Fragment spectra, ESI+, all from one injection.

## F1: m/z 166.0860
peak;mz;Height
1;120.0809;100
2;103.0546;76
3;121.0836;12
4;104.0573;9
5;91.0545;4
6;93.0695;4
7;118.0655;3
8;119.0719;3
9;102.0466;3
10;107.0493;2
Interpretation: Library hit: Phenylalanine; C9H11NO2; [M+H]+; NC(Cc1ccccc1)C(=O)O. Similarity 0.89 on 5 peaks. It comes off at 34 s.
Peak formulas, by exact mass: 118.0655 = C8H8N+ (loss of CH4O2); 107.0493 = C7H7O+ (loss of C2H5NO); 103.0546 = C8H7+ (loss of CH5NO2); 93.0695 = C7H9+ (*Cc1ccccc1); 91.0545 = C7H7+ benzyl/tropylium

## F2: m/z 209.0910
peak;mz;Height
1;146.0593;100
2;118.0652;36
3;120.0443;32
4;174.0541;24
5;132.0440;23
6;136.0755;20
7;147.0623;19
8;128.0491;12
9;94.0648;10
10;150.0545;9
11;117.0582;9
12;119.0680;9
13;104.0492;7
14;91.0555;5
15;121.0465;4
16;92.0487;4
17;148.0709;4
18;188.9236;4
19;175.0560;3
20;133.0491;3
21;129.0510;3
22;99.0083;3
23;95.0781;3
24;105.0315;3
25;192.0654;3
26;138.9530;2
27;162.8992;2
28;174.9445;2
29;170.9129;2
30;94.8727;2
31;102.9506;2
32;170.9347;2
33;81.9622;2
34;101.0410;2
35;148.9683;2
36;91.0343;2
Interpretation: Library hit: Kynurenine; C10H12N2O3; [M+H]+; Nc1ccccc1C(=O)CC(N)C(=O)O. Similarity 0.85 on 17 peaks. It comes off at 35 s.
Peak formulas, by exact mass: 174.0541 = C10H8NO2+ (loss of H2O + NH3); 146.0593 = C9H8NO+ (loss of CH5NO2); 136.0755 = C8H10NO+ (*CC(=O)c1ccccc1N); 132.0440 = C8H6NO+ (loss of C2H7NO2); 128.0491 = C9H6N+ (loss of CH7NO3); 120.0443 = C7H6NO+ (*C(=O)c1ccccc1N); 118.0652 = C8H8N+ (loss of C2H5NO3); 104.0492 = C7H6N+ (loss of C3H7NO3); 99.0083 = C4H3O3+ (loss of C6H10N2); 94.0648 = C6H8N+ (*c1ccccc1N); 92.0487 = C6H6N+ (*c1ccccc1N)

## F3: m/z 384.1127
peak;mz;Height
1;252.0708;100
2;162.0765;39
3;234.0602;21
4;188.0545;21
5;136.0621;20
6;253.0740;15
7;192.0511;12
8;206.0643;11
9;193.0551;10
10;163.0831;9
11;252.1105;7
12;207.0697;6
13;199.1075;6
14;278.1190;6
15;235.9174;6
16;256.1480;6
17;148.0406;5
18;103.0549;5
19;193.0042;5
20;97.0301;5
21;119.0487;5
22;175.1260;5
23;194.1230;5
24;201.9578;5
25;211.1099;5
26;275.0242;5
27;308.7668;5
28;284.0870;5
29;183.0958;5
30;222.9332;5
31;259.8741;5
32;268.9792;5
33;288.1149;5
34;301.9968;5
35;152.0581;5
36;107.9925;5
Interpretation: [M+H]+ of C14H17N5O8. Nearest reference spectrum S-N6-succinyladenosine, c1(NC(CC(=O)O)C(=O)O)ncnc2c1ncn2C1OC(CO)C(O)C1O; the fit is partial, so an isomer is as likely. Compound class: Purine nucleosides. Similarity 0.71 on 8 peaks. It comes off at 41 s.
Peak formulas, by exact mass: 188.0545 = C7H10NO5+ (loss of C7H8N4O3); 136.0621 = C5H6N5+

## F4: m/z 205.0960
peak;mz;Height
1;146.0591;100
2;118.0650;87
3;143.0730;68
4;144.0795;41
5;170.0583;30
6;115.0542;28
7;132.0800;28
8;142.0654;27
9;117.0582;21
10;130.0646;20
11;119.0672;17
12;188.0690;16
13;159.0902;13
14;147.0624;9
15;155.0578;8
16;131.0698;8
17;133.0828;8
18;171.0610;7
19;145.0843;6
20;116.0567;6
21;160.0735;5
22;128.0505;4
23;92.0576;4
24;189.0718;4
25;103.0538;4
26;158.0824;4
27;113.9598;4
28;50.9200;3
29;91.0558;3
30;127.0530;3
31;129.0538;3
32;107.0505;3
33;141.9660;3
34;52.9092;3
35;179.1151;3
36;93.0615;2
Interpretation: Level 2: Tryptophan | C11H12N2O2 | [M+H]+ | NC(Cc1c[nH]c2ccccc12)C(=O)O. Class: Organoheterocyclic compounds / Indoles and derivatives. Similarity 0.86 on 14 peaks. It comes off at 42 s.
Peak formulas, by exact mass: 188.0690 = C11H10NO2+ (loss of NH3); 159.0902 = C10H11N2+ tryptophan immonium; 146.0591 = C9H8NO+ (loss of C2H5NO); 144.0795 = C10H10N+ (loss of CH3NO2); 143.0730 = C10H9N+•; 142.0654 = C10H8N+ (loss of CH5NO2); 132.0800 = C9H10N+ (*Cc1c[nH]c2ccccc12); 130.0646 = C9H8N+ indolylmethyl (quinolinium); 127.0530 = C10H7+ (loss of CH6N2O2); 118.0650 = C8H8N+ (*c1c[nH]c2ccccc12); 117.0582 = C8H7N+•; 115.0542 = C9H7+ (loss of C2H6N2O2)

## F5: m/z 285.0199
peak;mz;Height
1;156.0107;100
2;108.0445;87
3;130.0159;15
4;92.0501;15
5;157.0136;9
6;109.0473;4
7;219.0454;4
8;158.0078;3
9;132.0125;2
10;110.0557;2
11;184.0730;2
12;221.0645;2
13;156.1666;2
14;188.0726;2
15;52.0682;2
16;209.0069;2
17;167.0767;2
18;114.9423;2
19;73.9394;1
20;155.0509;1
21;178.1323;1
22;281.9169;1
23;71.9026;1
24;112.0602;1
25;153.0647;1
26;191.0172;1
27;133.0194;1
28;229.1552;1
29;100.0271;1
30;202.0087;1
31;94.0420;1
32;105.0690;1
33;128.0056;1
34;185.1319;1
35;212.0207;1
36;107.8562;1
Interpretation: C10H9ClN4O2S, [M+H]+: Sulfachloropyridazine or an isomer (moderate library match). Nc1ccc(S(=O)(=O)Nc2ccc(Cl)nn2)cc1 The spectrum does not separate it from Sulfaclozine (Nc1ccc(S(=O)(=O)Nc2cncc(Cl)n2)cc1). Class: Benzenoids / Benzene and substituted derivatives. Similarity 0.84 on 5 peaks. It comes off at 202 s.
Peak formulas, by exact mass: 156.0107 = C6H6NO2S+ (loss of C4H4ClN3); 130.0159 = C4H5ClN3+ (loss of C6H5NO2S); 108.0445 = C6H6NO+ (loss of C4H4ClN3OS); 92.0501 = C6H6N+ (loss of C4H4ClN3O2S)

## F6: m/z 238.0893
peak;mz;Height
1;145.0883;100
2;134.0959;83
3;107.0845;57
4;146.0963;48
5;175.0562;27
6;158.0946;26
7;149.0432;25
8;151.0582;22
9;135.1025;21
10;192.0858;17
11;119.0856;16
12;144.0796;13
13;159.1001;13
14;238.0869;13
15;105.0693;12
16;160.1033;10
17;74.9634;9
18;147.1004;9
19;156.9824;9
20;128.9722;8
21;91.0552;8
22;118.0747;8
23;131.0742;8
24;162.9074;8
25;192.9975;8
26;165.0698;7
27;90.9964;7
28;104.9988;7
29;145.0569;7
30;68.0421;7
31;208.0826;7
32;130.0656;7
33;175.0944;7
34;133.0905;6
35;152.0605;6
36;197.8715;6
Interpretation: Ion C12H16NO2S+, likely [M+H]+ of C12H15NO2S; structure open. Class: Carboxylic acids and derivatives. Estimated probability 0.95. It comes off at 249 s.
Peak formulas, by exact mass: 238.0869 = precursor; 175.0562 = C11H11S+ (loss of CH5NO2); 151.0582 = C9H11S+ (loss of C3H5NO2); 146.0963 = C10H12N+ (loss of C2H4O2S); 145.0883 = C10H11N+•; 144.0796 = C10H10N+ (loss of C2H6O2S); 134.0959 = C9H12N+ (loss of C3H4O2S); 130.0656 = C9H8N+ (loss of C3H8O2S); 119.0856 = C9H11+ (loss of C3H5NO2S); 107.0845 = C8H11+ (loss of C4H5NO2S); 105.0693 = C8H9+ (loss of C4H7NO2S); 91.0552 = C7H7+ (loss of C5H9NO2S)
Structure candidates for C12H15NO2S [M+H]+, most likely first: 2-(3,4-dimethylphenyl)-1,3-thiazolidine-4-carboxylic acid, Cc1ccc(C2NC(C(=O)O)CS2)cc1C: 0.16; 2-(3,5-dimethylphenyl)-1,3-thiazolidine-4-carboxylic acid, Cc1cc(C)cc(C2NC(C(=O)O)CS2)c1: 0.16; other: 0.68

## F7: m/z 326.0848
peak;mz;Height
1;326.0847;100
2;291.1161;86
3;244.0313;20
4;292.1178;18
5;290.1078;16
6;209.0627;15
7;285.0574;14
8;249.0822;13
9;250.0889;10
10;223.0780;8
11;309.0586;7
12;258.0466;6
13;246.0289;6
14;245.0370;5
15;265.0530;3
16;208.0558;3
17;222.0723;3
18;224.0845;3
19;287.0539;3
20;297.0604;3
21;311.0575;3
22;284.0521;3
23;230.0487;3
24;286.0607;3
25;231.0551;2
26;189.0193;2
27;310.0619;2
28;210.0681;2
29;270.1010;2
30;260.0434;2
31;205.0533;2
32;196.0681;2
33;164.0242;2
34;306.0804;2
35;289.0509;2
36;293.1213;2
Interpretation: Putatively Midazolam (C18H13ClFN3, [M+H]+): Cc1ncc2n1-c1ccc(Cl)cc1C(c1ccccc1F)=NC2 A positional isomer or stereoisomer could give the same spectrum. It comes off at 300 s.
Peak formulas, by exact mass: 326.0847 = precursor; 309.0586 = C18H11ClFN2+ (loss of NH3); 306.0804 = C18H13ClN3+ (loss of HF); 297.0604 = C17H11ClFN2+ (loss of CH3N); 291.1161 = C18H14FN3+•; 290.1078 = C18H13FN3+ (loss of HCl); 285.0574 = C16H11ClFN2+ (loss of C2H3N); 265.0530 = C16H10ClN2+ (loss of C2H4FN); 258.0466 = C15H10ClFN+ (loss of C3H4N2); 250.0889 = C16H11FN2+•; 249.0822 = C16H10FN2+ (loss of C2H4ClN); 244.0313 = C14H8ClFN+ (loss of C4H6N2); 230.0487 = C12H9ClN3+ (*C1=NCc2cnc(C)n2-c2ccc(Cl)cc21); 222.0723 = C15H9FN+ (loss of C3H5ClN2); 209.0627 = C14H8FN+•; 208.0558 = C14H7FN+ (loss of C4H7ClN2); 205.0533 = C11H10ClN2+ (loss of C7H4FN)

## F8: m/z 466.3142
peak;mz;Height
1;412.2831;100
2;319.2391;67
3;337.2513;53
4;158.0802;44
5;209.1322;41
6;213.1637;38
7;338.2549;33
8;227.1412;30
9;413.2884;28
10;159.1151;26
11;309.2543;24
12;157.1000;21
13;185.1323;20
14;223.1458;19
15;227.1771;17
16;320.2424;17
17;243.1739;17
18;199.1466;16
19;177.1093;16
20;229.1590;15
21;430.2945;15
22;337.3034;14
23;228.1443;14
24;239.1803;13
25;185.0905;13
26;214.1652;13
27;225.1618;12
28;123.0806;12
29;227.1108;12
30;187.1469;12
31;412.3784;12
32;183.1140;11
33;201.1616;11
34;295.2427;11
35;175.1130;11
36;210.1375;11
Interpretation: [M+H]+ of C26H43NO6. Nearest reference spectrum glycocholic acid, CC(CCC(O)=NCC(=O)O)C1CCC2C3C(O)CC4CC(O)CCC4(C)C3CC(O)C12C; the fit is partial, so an isomer is as likely. The isomer glycohyocholic acid (CC(CCC(=O)NCC(=O)O)C1CCC2C3C(O)C(O)C4CC(O)CCC4(C)C3CCC12C) fits about as well. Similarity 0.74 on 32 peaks. It comes off at 374 s.
Peak formulas, by exact mass: 412.2831 = C26H38NO3+ (loss of 3 H2O); 338.2549 = C16H36NO6+ (loss of C10H8); 337.2513 = C24H33O+ (loss of C2H11NO5); 319.2391 = C24H31+ (loss of C2H13NO6); 243.1739 = C17H23O+; 239.1803 = C18H23+; 229.1590 = C16H21O+; 227.1412 = C16H19O+; 225.1618 = C17H21+; 213.1637 = C16H21+; 209.1322 = C16H17+; 199.1466 = C15H19+; 187.1469 = C14H19+; 185.1323 = C14H17+; 158.0802 = C7H12NO3+; 157.1000 = C12H13+

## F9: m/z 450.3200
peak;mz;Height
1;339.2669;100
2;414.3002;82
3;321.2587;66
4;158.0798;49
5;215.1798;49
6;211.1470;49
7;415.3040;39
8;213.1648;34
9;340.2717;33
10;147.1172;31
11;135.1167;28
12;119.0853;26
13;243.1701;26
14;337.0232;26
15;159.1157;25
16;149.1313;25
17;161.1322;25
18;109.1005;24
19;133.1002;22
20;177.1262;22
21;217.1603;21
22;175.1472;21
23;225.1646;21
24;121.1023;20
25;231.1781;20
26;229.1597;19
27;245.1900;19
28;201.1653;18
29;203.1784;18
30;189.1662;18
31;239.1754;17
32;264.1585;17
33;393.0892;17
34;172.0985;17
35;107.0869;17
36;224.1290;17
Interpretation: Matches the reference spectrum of glycodeoxycholic acid. Formula C26H43NO5, ion [M+H]+, structure CC(CCC(=O)NCC(=O)O)C1CCC2C3CCC4CC(O)CCC4(C)C3CC(O)C12C. Belongs to Lipids and lipid-like molecules / Steroids and steroid derivatives. It comes off at 430 s.
Peak formulas, by exact mass: 414.3002 = C26H40NO3+ (loss of 2 H2O); 339.2669 = C24H35O+ (loss of C2H9NO4); 321.2587 = C24H33+ (loss of C2H11NO5); 245.1900 = C17H25O+; 229.1597 = C16H21O+; 225.1646 = C17H21+; 215.1798 = C16H23+; 213.1648 = C16H21+; 211.1470 = C16H19+; 203.1784 = C15H23+; 177.1262 = C12H17O+; 175.1472 = C13H19+; 161.1322 = C12H17+; 159.1157 = C12H15+; 158.0798 = C7H12NO3+ (*C(C)CCC(=O)NCC(=O)O); 149.1313 = C11H17+; 147.1172 = C11H15+; 135.1167 = C10H15+; 133.1002 = C10H13+; 119.0853 = C9H11+; 109.1005 = C8H13+

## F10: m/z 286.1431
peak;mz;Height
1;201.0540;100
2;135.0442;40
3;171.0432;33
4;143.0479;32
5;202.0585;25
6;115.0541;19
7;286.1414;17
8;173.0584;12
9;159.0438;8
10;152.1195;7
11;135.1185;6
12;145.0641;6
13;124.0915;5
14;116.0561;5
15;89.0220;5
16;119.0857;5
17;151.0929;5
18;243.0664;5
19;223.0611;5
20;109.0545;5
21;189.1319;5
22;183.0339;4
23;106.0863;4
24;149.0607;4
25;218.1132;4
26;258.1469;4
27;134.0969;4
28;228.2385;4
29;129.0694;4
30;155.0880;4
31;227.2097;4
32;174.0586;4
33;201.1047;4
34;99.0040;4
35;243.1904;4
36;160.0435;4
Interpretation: Level 3: C17H19NO3 | [M+H]+ | Piperine or isomer | O=C(C=CC=Cc1ccc2c(c1)OCO2)N1CCCCC1. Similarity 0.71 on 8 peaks. It comes off at 441 s.
Peak formulas, by exact mass: 286.1414 = precursor; 201.0540 = C12H9O3+ (loss of C5H11N); 173.0584 = C11H9O2+ (loss of C6H11NO); 171.0432 = C11H7O2+ (loss of C6H13NO); 159.0438 = C10H7O2+ (loss of C7H13NO); 143.0479 = C10H7O+ (loss of C7H13NO2); 135.0442 = C8H7O2+ (loss of C9H13NO); 115.0541 = C9H7+ (loss of C8H13NO3)

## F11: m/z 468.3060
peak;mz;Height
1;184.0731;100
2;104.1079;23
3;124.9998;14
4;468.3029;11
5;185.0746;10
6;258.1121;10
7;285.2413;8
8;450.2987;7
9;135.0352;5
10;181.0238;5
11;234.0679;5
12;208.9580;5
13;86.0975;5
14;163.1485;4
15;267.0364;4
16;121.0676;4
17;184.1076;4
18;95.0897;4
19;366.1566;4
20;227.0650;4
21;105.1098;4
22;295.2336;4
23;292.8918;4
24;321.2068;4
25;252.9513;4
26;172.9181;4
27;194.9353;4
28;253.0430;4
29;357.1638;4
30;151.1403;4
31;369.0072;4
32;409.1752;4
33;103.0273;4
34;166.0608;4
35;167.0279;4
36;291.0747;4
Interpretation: Level 3: LPC 14:0 | C22H46NO7P | [M+H]+. It comes off at 475 s.
Peak formulas, by exact mass: 468.3029 = precursor; 450.2987 = C22H45NO6P+ (loss of H2O); 285.2413 = C17H33O3+ (loss of C5H14NO4P); 184.0731 = C5H15NO4P+; 163.1485 = C12H19+; 124.9998 = C2H6O4P+; 104.1079 = C5H14NO+; 86.0975 = C5H12N+

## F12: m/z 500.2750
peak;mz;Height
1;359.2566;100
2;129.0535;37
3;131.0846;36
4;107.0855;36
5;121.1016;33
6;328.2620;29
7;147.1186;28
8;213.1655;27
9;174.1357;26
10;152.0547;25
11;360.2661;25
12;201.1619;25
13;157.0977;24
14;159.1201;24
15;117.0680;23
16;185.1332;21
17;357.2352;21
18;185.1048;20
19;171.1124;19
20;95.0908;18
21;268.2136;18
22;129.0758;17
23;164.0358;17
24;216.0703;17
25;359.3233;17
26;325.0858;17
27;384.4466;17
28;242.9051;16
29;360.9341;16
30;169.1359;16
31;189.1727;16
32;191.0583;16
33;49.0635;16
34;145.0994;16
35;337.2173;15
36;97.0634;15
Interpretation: [M+H]+ of LPE 20:5, C25H42NO7P (rule-based lipid annotation). It comes off at 480 s.
Peak formulas, by exact mass: 360.2661 = C19H39NO3P+ (loss of C6H4O4); 359.2566 = C23H35O3+ (loss of C2H8NO4P); 337.2173 = C23H29O2+ (loss of C2H14NO5P); 328.2620 = C22H34NO+ (loss of C3H9O6P); 201.1619 = C15H21+; 191.0583 = C10H9NO3+•; 185.1332 = C14H17+; 131.0846 = C10H11+; 129.0535 = C6H9O3+; 121.1016 = C9H13+; 107.0855 = C8H11+; 97.0634 = C6H9O+

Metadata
Sample origin: Homo sapiens
MS platform: maXis
Run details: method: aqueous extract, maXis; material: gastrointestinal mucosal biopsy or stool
Study: Human dataset
